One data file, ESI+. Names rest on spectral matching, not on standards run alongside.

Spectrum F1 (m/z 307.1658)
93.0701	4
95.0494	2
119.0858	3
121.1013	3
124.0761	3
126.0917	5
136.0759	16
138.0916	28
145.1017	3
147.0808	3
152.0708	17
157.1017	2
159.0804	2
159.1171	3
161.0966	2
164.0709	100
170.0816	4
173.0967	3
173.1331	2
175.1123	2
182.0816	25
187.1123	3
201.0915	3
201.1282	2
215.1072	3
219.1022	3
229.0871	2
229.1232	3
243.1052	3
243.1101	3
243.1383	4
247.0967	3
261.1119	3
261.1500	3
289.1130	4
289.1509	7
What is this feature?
The ion is C16H23N2O4+. Estimated probability 0.99. Observed at 295 s.

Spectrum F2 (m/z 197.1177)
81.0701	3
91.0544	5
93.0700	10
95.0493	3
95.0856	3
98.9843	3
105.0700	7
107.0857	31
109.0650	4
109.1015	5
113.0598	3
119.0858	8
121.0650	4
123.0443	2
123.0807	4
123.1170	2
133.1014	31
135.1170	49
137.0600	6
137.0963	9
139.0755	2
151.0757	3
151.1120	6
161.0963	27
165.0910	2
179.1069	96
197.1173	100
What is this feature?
C11H16O3, seen as [M+H]+. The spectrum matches Loliolide, CC1(C)CC(O)CC2(C)OC(=O)C=C12 (MSI level 2). (Organoheterocyclic compounds / Benzofurans). Observed at 297 s.

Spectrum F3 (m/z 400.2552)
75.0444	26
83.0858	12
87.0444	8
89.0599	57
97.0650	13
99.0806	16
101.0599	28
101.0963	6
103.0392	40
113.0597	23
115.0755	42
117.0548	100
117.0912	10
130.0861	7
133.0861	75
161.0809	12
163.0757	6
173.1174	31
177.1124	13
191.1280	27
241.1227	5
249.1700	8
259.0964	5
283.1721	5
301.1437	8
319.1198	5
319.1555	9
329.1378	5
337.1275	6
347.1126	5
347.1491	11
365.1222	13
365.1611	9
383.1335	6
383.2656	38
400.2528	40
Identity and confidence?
Ion C17H38NO9+, likely [M+NH4]+ of C17H34O9; structure open. Estimated probability 0.93. Observed at 299 s.

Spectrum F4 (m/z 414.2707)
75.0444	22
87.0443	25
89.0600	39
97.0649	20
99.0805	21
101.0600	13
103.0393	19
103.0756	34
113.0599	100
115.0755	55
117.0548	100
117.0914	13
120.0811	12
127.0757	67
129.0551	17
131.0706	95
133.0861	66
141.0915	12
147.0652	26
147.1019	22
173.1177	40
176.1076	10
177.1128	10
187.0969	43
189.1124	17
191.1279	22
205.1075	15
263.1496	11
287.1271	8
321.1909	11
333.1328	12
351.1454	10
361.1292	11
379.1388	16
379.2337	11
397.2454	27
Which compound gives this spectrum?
Ion C18H40NO9+, likely [M+NH4]+ of C18H36O9; structure open. Estimated probability 0.98. Observed at 299 s.

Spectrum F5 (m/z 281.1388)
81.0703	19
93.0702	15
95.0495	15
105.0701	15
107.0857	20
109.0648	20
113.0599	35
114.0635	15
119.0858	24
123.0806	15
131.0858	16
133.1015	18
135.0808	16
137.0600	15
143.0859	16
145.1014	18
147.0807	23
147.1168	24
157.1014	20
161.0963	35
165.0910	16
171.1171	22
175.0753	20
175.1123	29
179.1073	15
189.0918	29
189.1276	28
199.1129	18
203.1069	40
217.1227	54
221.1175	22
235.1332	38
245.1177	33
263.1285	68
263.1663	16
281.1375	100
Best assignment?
Ion C15H21O5+, likely [M+H]+ of C15H20O5; structure open. Estimated probability 0.85. Observed at 299 s.

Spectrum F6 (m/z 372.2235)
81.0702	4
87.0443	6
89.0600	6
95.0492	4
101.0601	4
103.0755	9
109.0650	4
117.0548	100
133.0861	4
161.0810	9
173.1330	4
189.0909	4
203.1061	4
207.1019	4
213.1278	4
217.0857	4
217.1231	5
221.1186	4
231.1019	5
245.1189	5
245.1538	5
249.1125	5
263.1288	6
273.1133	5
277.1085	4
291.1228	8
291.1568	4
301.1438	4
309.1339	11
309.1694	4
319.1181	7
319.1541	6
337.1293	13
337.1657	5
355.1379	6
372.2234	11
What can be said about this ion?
Ion C15H34NO9+, likely [M+NH4]+ of C15H30O9; structure open. Estimated probability 0.94. Observed at 301 s.

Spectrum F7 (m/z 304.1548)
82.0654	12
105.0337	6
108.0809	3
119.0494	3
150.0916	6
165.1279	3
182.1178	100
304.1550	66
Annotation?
Putatively Cocaine (C17H21NO4, [M+H]+): COC(=O)C1C(OC(=O)c2ccccc2)CC2CCC1N2C. Observed at 305 s.

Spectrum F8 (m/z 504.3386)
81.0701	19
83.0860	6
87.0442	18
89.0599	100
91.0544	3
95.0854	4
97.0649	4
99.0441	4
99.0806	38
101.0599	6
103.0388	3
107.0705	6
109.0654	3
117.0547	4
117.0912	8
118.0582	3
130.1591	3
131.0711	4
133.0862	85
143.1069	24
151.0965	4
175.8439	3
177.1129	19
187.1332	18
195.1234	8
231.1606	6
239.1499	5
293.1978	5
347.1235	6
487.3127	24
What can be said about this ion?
Ion C22H50NO11+, likely [M+NH4]+ of C22H46O11; structure open. Class: Organooxygen compounds. Estimated probability 0.98. Observed at 306 s.

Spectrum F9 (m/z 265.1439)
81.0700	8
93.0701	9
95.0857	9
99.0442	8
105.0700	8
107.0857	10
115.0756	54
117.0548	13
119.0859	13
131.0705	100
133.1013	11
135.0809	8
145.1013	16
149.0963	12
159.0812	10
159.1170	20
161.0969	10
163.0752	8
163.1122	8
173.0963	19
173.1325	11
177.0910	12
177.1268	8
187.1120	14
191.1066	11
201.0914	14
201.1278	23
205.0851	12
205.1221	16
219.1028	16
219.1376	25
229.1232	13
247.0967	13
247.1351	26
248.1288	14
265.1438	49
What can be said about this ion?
The ion is C15H21O4+. Estimated probability 1.00. Observed at 307 s.

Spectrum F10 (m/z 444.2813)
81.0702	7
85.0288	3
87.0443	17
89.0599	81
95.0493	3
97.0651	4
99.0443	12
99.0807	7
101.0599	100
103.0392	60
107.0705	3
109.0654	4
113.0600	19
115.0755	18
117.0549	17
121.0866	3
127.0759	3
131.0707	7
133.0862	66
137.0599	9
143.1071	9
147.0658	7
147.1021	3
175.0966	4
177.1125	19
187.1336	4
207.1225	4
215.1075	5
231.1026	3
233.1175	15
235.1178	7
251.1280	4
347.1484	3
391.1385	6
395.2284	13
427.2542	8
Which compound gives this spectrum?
Ion C19H42NO10+, likely [M+NH4]+ of C19H38O10; structure open. Estimated probability 0.91. Observed at 308 s.

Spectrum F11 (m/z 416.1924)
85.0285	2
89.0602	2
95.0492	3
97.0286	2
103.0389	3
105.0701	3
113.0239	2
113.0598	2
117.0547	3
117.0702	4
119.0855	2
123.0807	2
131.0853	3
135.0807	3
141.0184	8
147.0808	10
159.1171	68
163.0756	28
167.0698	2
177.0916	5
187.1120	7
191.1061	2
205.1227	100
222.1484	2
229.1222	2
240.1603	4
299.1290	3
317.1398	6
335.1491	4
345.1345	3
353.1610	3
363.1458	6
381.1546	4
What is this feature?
Ion C19H30NO9+, likely [M+NH4]+ of C19H26O9; structure open. Estimated probability 0.96. Observed at 309 s.

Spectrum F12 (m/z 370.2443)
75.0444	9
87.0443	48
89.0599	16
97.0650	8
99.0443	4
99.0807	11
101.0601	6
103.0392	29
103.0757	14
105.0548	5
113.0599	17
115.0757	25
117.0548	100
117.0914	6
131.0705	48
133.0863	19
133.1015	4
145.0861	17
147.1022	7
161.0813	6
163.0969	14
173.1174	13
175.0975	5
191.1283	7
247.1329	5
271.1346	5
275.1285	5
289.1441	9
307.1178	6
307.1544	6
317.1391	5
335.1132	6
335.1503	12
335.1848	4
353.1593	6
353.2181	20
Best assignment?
Ion C16H36NO8+, likely [M+NH4]+ of C16H32O8; structure open. Estimated probability 0.96. Observed at 309 s.

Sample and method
Source given for the study: environmental samples
MS platform: Q Exactive
Material: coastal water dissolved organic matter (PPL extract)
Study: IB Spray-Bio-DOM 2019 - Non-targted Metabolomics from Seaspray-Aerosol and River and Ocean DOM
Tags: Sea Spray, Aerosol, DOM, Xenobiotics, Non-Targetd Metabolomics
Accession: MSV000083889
